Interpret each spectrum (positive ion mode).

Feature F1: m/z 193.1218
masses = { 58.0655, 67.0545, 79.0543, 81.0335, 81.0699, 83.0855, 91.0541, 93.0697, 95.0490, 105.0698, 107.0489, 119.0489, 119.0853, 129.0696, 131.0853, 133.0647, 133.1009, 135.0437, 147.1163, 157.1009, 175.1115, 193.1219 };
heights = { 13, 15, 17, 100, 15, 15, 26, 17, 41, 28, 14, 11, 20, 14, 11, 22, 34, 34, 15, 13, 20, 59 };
Ion formula C12H17O2+; adduct and structure open. Possibly formed in the source. Confidence 0.98. tR 4.5 min.
Annotated peaks: 193.1219: C12H17O2+ (precursor); 175.1115: C12H15O+ (H2O lost); 157.1009: C12H13+ (2 H2O lost); 147.1163: C11H15+ (CH2O2 lost); 135.0437: C8H7O2+ (C4H10 lost); 133.1009: C10H13+ (C2H4O2 lost); 133.0647: C9H9O+ (C3H8O lost); 131.0853: C10H11+ (C2H6O2 lost); 129.0696: C10H9+ (C2H8O2 lost); 119.0853: C9H11+ (C3H6O2 lost); 119.0489: C8H7O+ (C4H10O lost); 107.0489: C7H7O+ (C5H10O lost); 105.0698: C8H9+ (C4H8O2 lost); 95.0490: C6H7O+ (C6H10O lost); 93.0697: C7H9+; 91.0541: C7H7+; 83.0855: C6H11+; 81.0699: C6H9+; 81.0335: C5H5O+; 79.0543: C6H7+; 67.0545: C5H7+

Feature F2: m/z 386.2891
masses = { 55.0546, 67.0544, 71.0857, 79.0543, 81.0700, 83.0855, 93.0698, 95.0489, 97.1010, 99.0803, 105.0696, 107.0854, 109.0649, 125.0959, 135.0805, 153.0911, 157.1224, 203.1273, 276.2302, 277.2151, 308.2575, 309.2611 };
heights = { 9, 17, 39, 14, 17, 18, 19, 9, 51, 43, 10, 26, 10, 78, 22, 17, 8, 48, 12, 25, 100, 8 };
Best ion formula, uncertain: C21H40NO5+. This ion alone may not settle the call. Confidence 0.52. tR 4.7 min.
Annotated peaks: 308.2575: C19H34NO2+ (C2H6O3 lost); 277.2151: C18H29O2+; 203.1273: C10H19O4+; 157.1224: C9H17O2+; 153.0911: C9H13O2+; 135.0805: C9H11O+; 125.0959: C8H13O+; 109.0649: C7H9O+; 107.0854: C8H11+; 105.0696: C8H9+; 99.0803: C6H11O+; 97.1010: C7H13+; 95.0489: C6H7O+; 93.0698: C7H9+; 83.0855: C6H11+; 81.0700: C6H9+; 79.0543: C6H7+; 71.0857: C5H11+; 67.0544: C5H7+; 55.0546: C4H7+

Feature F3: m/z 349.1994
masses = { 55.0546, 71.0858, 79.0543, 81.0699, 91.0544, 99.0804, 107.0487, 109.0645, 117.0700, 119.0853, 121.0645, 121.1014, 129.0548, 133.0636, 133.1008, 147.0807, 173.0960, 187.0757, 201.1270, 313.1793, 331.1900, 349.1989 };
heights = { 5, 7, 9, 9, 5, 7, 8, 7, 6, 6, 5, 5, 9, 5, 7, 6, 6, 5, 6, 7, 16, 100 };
Best ion formula, uncertain: C20H29O5+. Confidence 0.89. tR 4.5 min.
Annotated peaks: 349.1989: C20H29O5+ (precursor); 331.1900: C20H27O4+ (H2O lost); 313.1793: C20H25O3+ (2 H2O lost); 201.1270: C14H17O+; 187.0757: C12H11O2+; 173.0960: C12H13O+; 147.0807: C10H11O+; 133.1008: C10H13+; 133.0636: C9H9O+; 129.0548: C6H9O3+; 121.1014: C9H13+; 121.0645: C8H9O+; 119.0853: C9H11+; 117.0700: C9H9+; 109.0645: C7H9O+; 107.0487: C7H7O+; 99.0804: C6H11O+; 91.0544: C7H7+; 81.0699: C6H9+; 79.0543: C6H7+; 71.0858: C5H11+; 55.0546: C4H7+

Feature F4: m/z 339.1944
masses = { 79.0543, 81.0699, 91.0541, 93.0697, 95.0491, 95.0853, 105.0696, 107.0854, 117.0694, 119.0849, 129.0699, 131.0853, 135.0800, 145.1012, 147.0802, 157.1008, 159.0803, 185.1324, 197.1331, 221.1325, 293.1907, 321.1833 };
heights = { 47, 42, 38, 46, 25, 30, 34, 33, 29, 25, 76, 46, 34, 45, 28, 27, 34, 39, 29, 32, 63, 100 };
Ion formula C22H27O3+; adduct and structure open. Confidence 0.99. tR 4.5 min.
Annotated peaks: 321.1833: C22H25O2+ (H2O lost); 221.1325: C17H17+; 197.1331: C15H17+; 185.1324: C14H17+; 159.0803: C11H11O+; 157.1008: C12H13+; 147.0802: C10H11O+; 145.1012: C11H13+; 135.0800: C9H11O+; 131.0853: C10H11+; 129.0699: C10H9+; 119.0849: C9H11+; 117.0694: C9H9+; 107.0854: C8H11+; 105.0696: C8H9+; 95.0853: C7H11+; 95.0491: C6H7O+; 93.0697: C7H9+; 91.0541: C7H7+; 81.0699: C6H9+; 79.0543: C6H7+

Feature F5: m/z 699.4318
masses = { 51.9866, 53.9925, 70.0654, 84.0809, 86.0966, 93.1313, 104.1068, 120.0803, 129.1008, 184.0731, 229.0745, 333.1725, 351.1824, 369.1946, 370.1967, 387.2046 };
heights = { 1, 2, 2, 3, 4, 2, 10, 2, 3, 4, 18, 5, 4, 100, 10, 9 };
No annotation. tR 4.4 min.

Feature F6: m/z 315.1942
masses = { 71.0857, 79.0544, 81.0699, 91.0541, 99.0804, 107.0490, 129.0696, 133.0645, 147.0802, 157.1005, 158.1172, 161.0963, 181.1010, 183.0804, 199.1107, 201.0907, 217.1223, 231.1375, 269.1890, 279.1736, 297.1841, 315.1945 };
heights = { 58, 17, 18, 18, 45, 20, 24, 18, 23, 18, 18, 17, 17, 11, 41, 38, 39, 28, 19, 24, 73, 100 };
Ion formula C20H27O3+; adduct and structure open. Confidence 1.00. tR 4.7 min.
Annotated peaks: 315.1945: C20H27O3+ (precursor); 297.1841: C20H25O2+ (H2O lost); 279.1736: C20H23O+ (2 H2O lost); 269.1890: C19H25O+ (CH2O2 lost); 231.1375: C15H19O2+ (C5H8O lost); 217.1223: C14H17O2+ (C6H10O lost); 201.0907: C13H13O2+; 199.1107: C14H15O+; 183.0804: C13H11O+; 181.1010: C14H13+; 161.0963: C11H13O+; 157.1005: C12H13+; 147.0802: C10H11O+; 133.0645: C9H9O+; 129.0696: C10H9+; 107.0490: C7H7O+; 99.0804: C6H11O+; 91.0541: C7H7+; 81.0699: C6H9+; 79.0544: C6H7+; 71.0857: C5H11+

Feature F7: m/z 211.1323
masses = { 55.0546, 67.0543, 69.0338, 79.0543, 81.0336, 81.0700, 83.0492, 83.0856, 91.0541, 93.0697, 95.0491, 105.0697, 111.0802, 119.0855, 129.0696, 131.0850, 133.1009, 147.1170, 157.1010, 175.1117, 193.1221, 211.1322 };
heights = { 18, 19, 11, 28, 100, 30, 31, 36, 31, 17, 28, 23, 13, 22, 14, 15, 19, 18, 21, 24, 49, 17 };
Ion formula C12H19O3+; adduct and structure open. Confidence 1.00. tR 4.7 min.
Annotated peaks: 211.1322: C12H19O3+ (precursor); 193.1221: C12H17O2+ (H2O lost); 175.1117: C12H15O+ (2 H2O lost); 157.1010: C12H13+ (3 H2O lost); 147.1170: C11H15+ (CH2O2 + H2O lost); 133.1009: C10H13+ (C2H6O3 lost); 131.0850: C10H11+ (C2H8O3 lost); 129.0696: C10H9+ (C2H10O3 lost); 119.0855: C9H11+ (C3H8O3 lost); 111.0802: C7H11O+; 105.0697: C8H9+; 95.0491: C6H7O+; 93.0697: C7H9+; 91.0541: C7H7+; 83.0856: C6H11+; 83.0492: C5H7O+; 81.0700: C6H9+; 81.0336: C5H5O+; 79.0543: C6H7+; 69.0338: C4H5O+; 67.0543: C5H7+; 55.0546: C4H7+

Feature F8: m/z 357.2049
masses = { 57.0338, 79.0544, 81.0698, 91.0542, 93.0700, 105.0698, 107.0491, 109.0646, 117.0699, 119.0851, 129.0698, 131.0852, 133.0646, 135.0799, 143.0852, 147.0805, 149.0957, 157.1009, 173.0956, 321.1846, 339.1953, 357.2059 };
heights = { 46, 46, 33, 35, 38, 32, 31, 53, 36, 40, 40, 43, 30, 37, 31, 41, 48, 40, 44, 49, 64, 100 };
Ion formula C22H29O4+; adduct and structure open. Confidence 1.00. tR 4.9 min.
Annotated peaks: 357.2059: C22H29O4+ (precursor); 339.1953: C22H27O3+ (H2O lost); 321.1846: C22H25O2+ (2 H2O lost); 173.0956: C12H13O+; 157.1009: C12H13+; 149.0957: C10H13O+; 147.0805: C10H11O+; 143.0852: C11H11+; 135.0799: C9H11O+; 133.0646: C9H9O+; 131.0852: C10H11+; 129.0698: C10H9+; 119.0851: C9H11+; 117.0699: C9H9+; 109.0646: C7H9O+; 107.0491: C7H7O+; 105.0698: C8H9+; 93.0700: C7H9+; 91.0542: C7H7+; 81.0698: C6H9+; 79.0544: C6H7+; 57.0338: C3H5O+

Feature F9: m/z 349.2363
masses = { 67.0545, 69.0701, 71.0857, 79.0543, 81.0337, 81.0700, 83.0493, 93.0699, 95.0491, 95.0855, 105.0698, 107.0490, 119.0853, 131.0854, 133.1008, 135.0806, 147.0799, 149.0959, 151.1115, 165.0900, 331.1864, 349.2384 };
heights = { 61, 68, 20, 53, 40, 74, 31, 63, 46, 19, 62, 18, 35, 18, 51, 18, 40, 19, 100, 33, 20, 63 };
Ion formula C21H33O4+; adduct and structure open. Confidence 0.98. tR 4.8 min.
Annotated peaks: 349.2384: C21H33O4+ (precursor); 165.0900: C10H13O2+; 151.1115: C10H15O+; 149.0959: C10H13O+; 147.0799: C10H11O+; 135.0806: C9H11O+; 133.1008: C10H13+; 131.0854: C10H11+; 119.0853: C9H11+; 107.0490: C7H7O+; 105.0698: C8H9+; 95.0855: C7H11+; 95.0491: C6H7O+; 93.0699: C7H9+; 83.0493: C5H7O+; 81.0700: C6H9+; 81.0337: C5H5O+; 79.0543: C6H7+; 71.0857: C5H11+; 69.0701: C5H9+; 67.0545: C5H7+

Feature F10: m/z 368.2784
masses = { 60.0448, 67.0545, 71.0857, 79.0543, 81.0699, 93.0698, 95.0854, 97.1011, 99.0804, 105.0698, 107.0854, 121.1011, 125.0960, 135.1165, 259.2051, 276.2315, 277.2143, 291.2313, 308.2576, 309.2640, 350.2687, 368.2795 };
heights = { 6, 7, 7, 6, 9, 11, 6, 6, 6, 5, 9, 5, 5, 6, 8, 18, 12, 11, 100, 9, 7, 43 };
Ion formula C21H38NO4+; adduct and structure open. Confidence 1.00. tR 4.8 min.
Annotated peaks: 368.2795: C21H38NO4+ (precursor); 350.2687: C21H36NO3+ (H2O lost); 308.2576: C19H34NO2+ (C2H4O2 lost); 291.2313: C19H31O2+ (C2H7NO2 lost); 276.2315: C18H30NO+ (C3H8O3 lost); 259.2051: C18H27O+; 135.1165: C10H15+; 125.0960: C8H13O+; 121.1011: C9H13+; 107.0854: C8H11+; 105.0698: C8H9+; 99.0804: C6H11O+; 97.1011: C7H13+; 95.0854: C7H11+; 93.0698: C7H9+; 81.0699: C6H9+; 79.0543: C6H7+; 71.0857: C5H11+; 67.0545: C5H7+; 60.0448: C2H6NO+

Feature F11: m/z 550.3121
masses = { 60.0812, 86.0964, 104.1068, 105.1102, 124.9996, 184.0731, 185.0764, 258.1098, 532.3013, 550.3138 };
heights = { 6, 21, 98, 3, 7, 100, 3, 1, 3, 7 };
Ion formula C26H49NO9P+; adduct and structure open. Class: Glycerophospholipids. Confidence 0.93. tR 4.6 min.
Annotated peaks: 550.3138: C26H49NO9P+ (precursor); 184.0731: C5H15NO4P+; 124.9996: C2H6O4P+; 104.1068: C5H14NO+; 86.0964: C5H12N+; 60.0812: C3H10N+

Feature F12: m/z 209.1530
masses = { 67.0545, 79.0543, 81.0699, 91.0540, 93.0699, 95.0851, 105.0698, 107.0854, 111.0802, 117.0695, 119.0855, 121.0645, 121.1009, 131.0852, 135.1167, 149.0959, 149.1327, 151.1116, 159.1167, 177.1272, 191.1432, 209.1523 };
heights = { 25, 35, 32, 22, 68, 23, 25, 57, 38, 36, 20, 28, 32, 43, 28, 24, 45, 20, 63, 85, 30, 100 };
Ion formula C13H21O2+; adduct and structure open. Confidence 1.00. tR 4.9 min.
Annotated peaks: 209.1523: C13H21O2+ (precursor); 191.1432: C13H19O+ (H2O lost); 177.1272: C12H17O+ (CH4O lost); 159.1167: C12H15+ (CH6O2 lost); 151.1116: C10H15O+ (C3H6O lost); 149.1327: C11H17+ (C2H4O2 lost); 149.0959: C10H13O+ (C3H8O lost); 135.1167: C10H15+ (C3H6O2 lost); 131.0852: C10H11+ (C3H10O2 lost); 121.1009: C9H13+ (C4H8O2 lost); 121.0645: C8H9O+ (C5H12O lost); 119.0855: C9H11+ (C4H10O2 lost); 111.0802: C7H11O+ (C6H10O lost); 107.0854: C8H11+; 105.0698: C8H9+; 95.0851: C7H11+; 93.0699: C7H9+; 91.0540: C7H7+; 81.0699: C6H9+; 79.0543: C6H7+; 67.0545: C5H7+

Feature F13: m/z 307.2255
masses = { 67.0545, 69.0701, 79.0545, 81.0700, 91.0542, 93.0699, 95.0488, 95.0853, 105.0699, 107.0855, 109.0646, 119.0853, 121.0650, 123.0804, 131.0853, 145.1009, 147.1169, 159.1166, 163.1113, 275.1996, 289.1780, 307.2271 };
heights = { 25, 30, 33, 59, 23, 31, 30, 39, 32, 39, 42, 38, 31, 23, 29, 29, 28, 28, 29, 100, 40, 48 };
Ion formula C19H31O3+; adduct and structure open. Confidence 1.00. tR 4.9 min.
Annotated peaks: 307.2271: C19H31O3+ (precursor); 275.1996: C18H27O2+ (CH4O lost); 163.1113: C11H15O+; 159.1166: C12H15+; 147.1169: C11H15+; 145.1009: C11H13+; 131.0853: C10H11+; 123.0804: C8H11O+; 121.0650: C8H9O+; 119.0853: C9H11+; 109.0646: C7H9O+; 107.0855: C8H11+; 105.0699: C8H9+; 95.0853: C7H11+; 95.0488: C6H7O+; 93.0699: C7H9+; 91.0542: C7H7+; 81.0700: C6H9+; 79.0545: C6H7+; 69.0701: C5H9+; 67.0545: C5H7+
Possible structures for C19H30O3 [M+H]+ (probability): 0.10 CCC=CCC1C(=O)C=CC1CCCCCCCC(=O)OC; 0.90 none of these

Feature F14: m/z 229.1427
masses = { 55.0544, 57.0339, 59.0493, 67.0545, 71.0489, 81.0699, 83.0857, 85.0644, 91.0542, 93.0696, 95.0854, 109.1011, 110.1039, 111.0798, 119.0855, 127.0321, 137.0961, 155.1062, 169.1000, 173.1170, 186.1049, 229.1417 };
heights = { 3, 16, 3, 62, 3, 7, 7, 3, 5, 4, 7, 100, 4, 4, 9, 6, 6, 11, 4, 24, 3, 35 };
Likely formula C12H20O4 ([M+H]+, ion C12H21O4+). Confidence 0.96. tR 4.6 min.
Annotated peaks: 229.1417: C12H21O4+ (precursor); 173.1170: C9H17O3+ (C3H4O lost); 155.1062: C9H15O2+ (C3H6O2 lost); 137.0961: C9H13O+ (C3H8O3 lost); 119.0855: C9H11+; 111.0798: C7H11O+; 109.1011: C8H13+; 95.0854: C7H11+; 93.0696: C7H9+; 91.0542: C7H7+; 83.0857: C6H11+; 81.0699: C6H9+; 67.0545: C5H7+; 57.0339: C3H5O+

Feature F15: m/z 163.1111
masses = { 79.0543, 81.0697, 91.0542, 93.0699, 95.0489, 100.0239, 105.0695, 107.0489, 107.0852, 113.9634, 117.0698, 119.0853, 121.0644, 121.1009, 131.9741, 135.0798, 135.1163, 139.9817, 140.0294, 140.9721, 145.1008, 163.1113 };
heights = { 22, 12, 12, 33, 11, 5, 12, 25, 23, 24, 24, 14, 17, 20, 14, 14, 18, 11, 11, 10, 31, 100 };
Ion formula C11H15O+; adduct and structure open. Confidence 1.00. tR 4.8 min.
Annotated peaks: 163.1113: C11H15O+ (precursor); 145.1008: C11H13+ (H2O lost); 135.1163: C10H15+ (CO lost); 135.0798: C9H11O+ (C2H4 lost); 121.1009: C9H13+ (C2H2O lost); 121.0644: C8H9O+ (C3H6 lost); 119.0853: C9H11+ (C2H4O lost); 117.0698: C9H9+ (C2H6O lost); 107.0852: C8H11+ (C3H4O lost); 107.0489: C7H7O+ (C4H8 lost); 105.0695: C8H9+ (C3H6O lost); 95.0489: C6H7O+ (C5H8 lost); 93.0699: C7H9+ (C4H6O lost); 91.0542: C7H7+ (C4H8O lost); 81.0697: C6H9+ (C5H6O lost); 79.0543: C6H7+ (C5H8O lost)

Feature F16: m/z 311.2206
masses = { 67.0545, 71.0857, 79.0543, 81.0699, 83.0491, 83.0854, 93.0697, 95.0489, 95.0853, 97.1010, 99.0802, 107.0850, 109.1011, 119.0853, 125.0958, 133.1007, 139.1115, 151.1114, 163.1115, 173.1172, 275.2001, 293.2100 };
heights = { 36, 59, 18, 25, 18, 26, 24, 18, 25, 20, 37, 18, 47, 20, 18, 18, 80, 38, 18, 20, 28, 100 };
Level 3: related to FA 18:3;O, with +O (+15.9949 Da). So [M+H]+ of C18H30O4. The scaffold is a hypothesis. tR 4.7 min.
Annotated peaks: 293.2100: C18H29O3+ (H2O lost); 275.2001: C18H27O2+ (2 H2O lost); 163.1115: C11H15O+; 151.1114: C10H15O+; 139.1115: C9H15O+; 133.1007: C10H13+; 125.0958: C8H13O+; 119.0853: C9H11+; 109.1011: C8H13+; 107.0850: C8H11+; 99.0802: C6H11O+; 97.1010: C7H13+; 95.0853: C7H11+; 95.0489: C6H7O+; 93.0697: C7H9+; 83.0854: C6H11+; 83.0491: C5H7O+; 81.0699: C6H9+; 79.0543: C6H7+; 71.0857: C5H11+; 67.0545: C5H7+

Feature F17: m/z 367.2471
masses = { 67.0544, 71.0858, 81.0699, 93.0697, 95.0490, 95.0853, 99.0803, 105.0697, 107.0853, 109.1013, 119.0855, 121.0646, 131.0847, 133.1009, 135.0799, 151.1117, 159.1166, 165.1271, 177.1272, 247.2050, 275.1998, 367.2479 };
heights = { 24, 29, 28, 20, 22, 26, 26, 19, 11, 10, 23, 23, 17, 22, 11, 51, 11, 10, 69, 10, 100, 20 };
Likely formula C21H34O5 ([M+H]+, ion C21H35O5+). Confidence 0.87. tR 4.5 min.
Annotated peaks: 367.2479: C21H35O5+ (precursor); 275.1998: C18H27O2+ (C3H8O3 lost); 247.2050: C17H27O+; 177.1272: C12H17O+; 165.1271: C11H17O+; 159.1166: C12H15+; 151.1117: C10H15O+; 135.0799: C9H11O+; 133.1009: C10H13+; 131.0847: C10H11+; 121.0646: C8H9O+; 119.0855: C9H11+; 109.1013: C8H13+; 107.0853: C8H11+; 105.0697: C8H9+; 99.0803: C6H11O+; 95.0853: C7H11+; 95.0490: C6H7O+; 93.0697: C7H9+; 81.0699: C6H9+; 71.0858: C5H11+; 67.0544: C5H7+

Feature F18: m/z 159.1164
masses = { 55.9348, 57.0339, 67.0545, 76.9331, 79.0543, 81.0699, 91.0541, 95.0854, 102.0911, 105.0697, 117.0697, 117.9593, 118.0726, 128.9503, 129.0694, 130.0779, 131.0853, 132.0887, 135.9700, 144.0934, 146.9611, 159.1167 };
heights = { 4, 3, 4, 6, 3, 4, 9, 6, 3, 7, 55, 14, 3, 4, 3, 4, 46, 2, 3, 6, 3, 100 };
Ion formula C12H15+; adduct and structure open. Confidence 0.96. tR 4.9 min.
Annotated peaks: 159.1167: C12H15+ (precursor); 144.0934: C11H12+•; 131.0853: C10H11+ (C2H4 lost); 129.0694: C10H9+ (C2H6 lost); 117.0697: C9H9+ (C3H6 lost); 105.0697: C8H9+ (C4H6 lost); 95.0854: C7H11+ (C5H4 lost); 91.0541: C7H7+ (C5H8 lost); 81.0699: C6H9+ (C6H6 lost); 79.0543: C6H7+ (C6H8 lost); 67.0545: C5H7+ (C7H8 lost)

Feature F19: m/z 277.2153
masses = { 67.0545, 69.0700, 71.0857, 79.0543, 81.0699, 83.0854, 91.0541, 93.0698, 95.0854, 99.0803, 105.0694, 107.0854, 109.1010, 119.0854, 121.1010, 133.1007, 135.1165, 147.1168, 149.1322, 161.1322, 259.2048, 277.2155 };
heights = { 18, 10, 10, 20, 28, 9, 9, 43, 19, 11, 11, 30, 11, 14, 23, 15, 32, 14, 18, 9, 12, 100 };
Ion formula C18H29O2+; adduct and structure open. Confidence 1.00. tR 4.9 min.
Annotated peaks: 277.2155: C18H29O2+ (precursor); 259.2048: C18H27O+ (H2O lost); 161.1322: C12H17+; 149.1322: C11H17+; 147.1168: C11H15+; 135.1165: C10H15+; 133.1007: C10H13+; 121.1010: C9H13+; 119.0854: C9H11+; 109.1010: C8H13+; 107.0854: C8H11+; 105.0694: C8H9+; 99.0803: C6H11O+; 95.0854: C7H11+; 93.0698: C7H9+; 91.0541: C7H7+; 83.0854: C6H11+; 81.0699: C6H9+; 79.0543: C6H7+; 71.0857: C5H11+; 69.0700: C5H9+; 67.0545: C5H7+

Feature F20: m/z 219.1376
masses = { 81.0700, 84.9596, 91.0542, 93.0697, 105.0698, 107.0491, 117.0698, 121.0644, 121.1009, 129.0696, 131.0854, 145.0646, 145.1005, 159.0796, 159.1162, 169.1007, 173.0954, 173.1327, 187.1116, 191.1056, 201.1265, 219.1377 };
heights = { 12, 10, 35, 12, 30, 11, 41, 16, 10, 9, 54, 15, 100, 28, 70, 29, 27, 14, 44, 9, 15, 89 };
Ion formula C14H19O2+; adduct and structure open. Confidence 1.00. tR 4.6 min.
Annotated peaks: 219.1377: C14H19O2+ (precursor); 201.1265: C14H17O+ (H2O lost); 191.1056: C12H15O2+ (C2H4 lost); 187.1116: C13H15O+ (CH4O lost); 173.1327: C13H17+ (CH2O2 lost); 173.0954: C12H13O+ (C2H6O lost); 169.1007: C13H13+ (CH6O2 lost); 159.1162: C12H15+ (C2H4O2 lost); 159.0796: C11H11O+ (C3H8O lost); 145.1005: C11H13+ (C3H6O2 lost); 145.0646: C10H9O+ (C4H10O lost); 131.0854: C10H11+ (C4H8O2 lost); 129.0696: C10H9+ (C4H10O2 lost); 121.1009: C9H13+ (C5H6O2 lost); 121.0644: C8H9O+ (C6H10O lost); 117.0698: C9H9+; 107.0491: C7H7O+; 105.0698: C8H9+; 93.0697: C7H9+; 91.0542: C7H7+; 81.0700: C6H9+

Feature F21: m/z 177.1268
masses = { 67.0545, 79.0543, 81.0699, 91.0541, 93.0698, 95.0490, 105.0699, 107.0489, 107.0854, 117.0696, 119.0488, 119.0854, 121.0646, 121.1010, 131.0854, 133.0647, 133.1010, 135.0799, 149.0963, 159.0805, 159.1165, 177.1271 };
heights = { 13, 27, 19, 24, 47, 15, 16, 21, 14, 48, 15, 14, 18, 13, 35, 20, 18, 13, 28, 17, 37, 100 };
Ion formula C12H17O+; adduct and structure open. Confidence 1.00. tR 4.7 min.
Annotated peaks: 177.1271: C12H17O+ (precursor); 159.1165: C12H15+ (H2O lost); 149.0963: C10H13O+ (C2H4 lost); 135.0799: C9H11O+ (C3H6 lost); 133.1010: C10H13+ (C2H4O lost); 133.0647: C9H9O+ (C3H8 lost); 131.0854: C10H11+ (C2H6O lost); 121.1010: C9H13+ (C3H4O lost); 121.0646: C8H9O+ (C4H8 lost); 119.0854: C9H11+ (C3H6O lost); 119.0488: C8H7O+ (C4H10 lost); 117.0696: C9H9+ (C3H8O lost); 107.0854: C8H11+ (C4H6O lost); 107.0489: C7H7O+ (C5H10 lost); 105.0699: C8H9+ (C4H8O lost); 95.0490: C6H7O+ (C6H10 lost); 93.0698: C7H9+ (C5H8O lost); 91.0541: C7H7+ (C5H10O lost); 81.0699: C6H9+ (C6H8O lost); 79.0543: C6H7+ (C6H10O lost); 67.0545: C5H7+

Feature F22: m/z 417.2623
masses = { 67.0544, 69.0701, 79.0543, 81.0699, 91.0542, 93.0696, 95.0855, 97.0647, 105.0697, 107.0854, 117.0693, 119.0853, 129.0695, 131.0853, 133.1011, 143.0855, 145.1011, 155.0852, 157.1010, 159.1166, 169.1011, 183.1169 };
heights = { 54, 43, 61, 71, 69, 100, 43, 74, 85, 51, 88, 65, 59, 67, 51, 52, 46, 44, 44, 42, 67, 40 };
Ion formula C25H37O5+; adduct and structure open. Confidence 0.99. tR 4.5 min.
Annotated peaks: 183.1169: C14H15+; 169.1011: C13H13+; 159.1166: C12H15+; 157.1010: C12H13+; 155.0852: C12H11+; 145.1011: C11H13+; 143.0855: C11H11+; 133.1011: C10H13+; 131.0853: C10H11+; 129.0695: C10H9+; 119.0853: C9H11+; 117.0693: C9H9+; 107.0854: C8H11+; 105.0697: C8H9+; 97.0647: C6H9O+; 95.0855: C7H11+; 93.0696: C7H9+; 91.0542: C7H7+; 81.0699: C6H9+; 79.0543: C6H7+; 69.0701: C5H9+; 67.0544: C5H7+

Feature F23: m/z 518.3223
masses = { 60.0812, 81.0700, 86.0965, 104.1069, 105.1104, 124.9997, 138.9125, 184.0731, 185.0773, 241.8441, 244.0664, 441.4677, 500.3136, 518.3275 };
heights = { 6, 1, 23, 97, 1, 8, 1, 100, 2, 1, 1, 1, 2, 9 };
lysophosphatidylcholine; LPC 18:3; C26H48NO7P; [M+H]+. tR 4.8 min.
Annotated peaks: 518.3275: C26H49NO7P+ (precursor); 184.0731: C5H15NO4P+; 124.9997: C2H6O4P+; 104.1069: C5H14NO+; 86.0965: C5H12N+; 60.0812: C3H10N+

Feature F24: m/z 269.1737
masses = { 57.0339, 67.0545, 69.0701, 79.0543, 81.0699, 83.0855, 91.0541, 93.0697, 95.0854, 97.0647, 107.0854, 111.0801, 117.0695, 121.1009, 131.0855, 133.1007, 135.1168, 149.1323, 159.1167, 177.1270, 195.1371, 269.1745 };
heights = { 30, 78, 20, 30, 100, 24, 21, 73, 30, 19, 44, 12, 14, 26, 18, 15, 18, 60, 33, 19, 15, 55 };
Ion formula C15H25O4+; adduct and structure open. Confidence 1.00. tR 4.6 min.
Annotated peaks: 269.1745: C15H25O4+ (precursor); 195.1371: C12H19O2+ (C3H6O2 lost); 177.1270: C12H17O+ (C3H8O3 lost); 159.1167: C12H15+; 149.1323: C11H17+; 135.1168: C10H15+; 133.1007: C10H13+; 131.0855: C10H11+; 121.1009: C9H13+; 117.0695: C9H9+; 111.0801: C7H11O+; 107.0854: C8H11+; 97.0647: C6H9O+; 95.0854: C7H11+; 93.0697: C7H9+; 91.0541: C7H7+; 83.0855: C6H11+; 81.0699: C6H9+; 79.0543: C6H7+; 69.0701: C5H9+; 67.0545: C5H7+; 57.0339: C3H5O+

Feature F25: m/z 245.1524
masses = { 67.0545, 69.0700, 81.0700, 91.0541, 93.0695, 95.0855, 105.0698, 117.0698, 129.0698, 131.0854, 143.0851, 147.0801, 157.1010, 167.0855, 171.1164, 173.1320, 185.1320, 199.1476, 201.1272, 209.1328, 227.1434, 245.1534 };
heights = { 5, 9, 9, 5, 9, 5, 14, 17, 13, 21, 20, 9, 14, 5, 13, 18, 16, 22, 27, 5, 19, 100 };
Ion formula C16H21O2+; adduct and structure open. Confidence 1.00. tR 4.6 min.
Annotated peaks: 245.1534: C16H21O2+ (precursor); 227.1434: C16H19O+ (H2O lost); 209.1328: C16H17+ (2 H2O lost); 201.1272: C14H17O+ (C2H4O lost); 199.1476: C15H19+ (CH2O2 lost); 185.1320: C14H17+ (C2H4O2 lost); 173.1320: C13H17+ (C3H4O2 lost); 171.1164: C13H15+ (C3H6O2 lost); 167.0855: C13H11+ (C3H10O2 lost); 157.1010: C12H13+ (C4H8O2 lost); 147.0801: C10H11O+ (C6H10O lost); 143.0851: C11H11+; 131.0854: C10H11+; 129.0698: C10H9+; 117.0698: C9H9+; 105.0698: C8H9+; 95.0855: C7H11+; 93.0695: C7H9+; 91.0541: C7H7+; 81.0700: C6H9+; 69.0700: C5H9+; 67.0545: C5H7+

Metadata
Source: Mus musculus
Acquired on: Q Exactive
Preparation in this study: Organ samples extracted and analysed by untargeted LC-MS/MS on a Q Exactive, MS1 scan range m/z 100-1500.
Material: heart
Sex: female
Study: ABX 3D Mouse Plates 22-28
Tags: 3DMouse
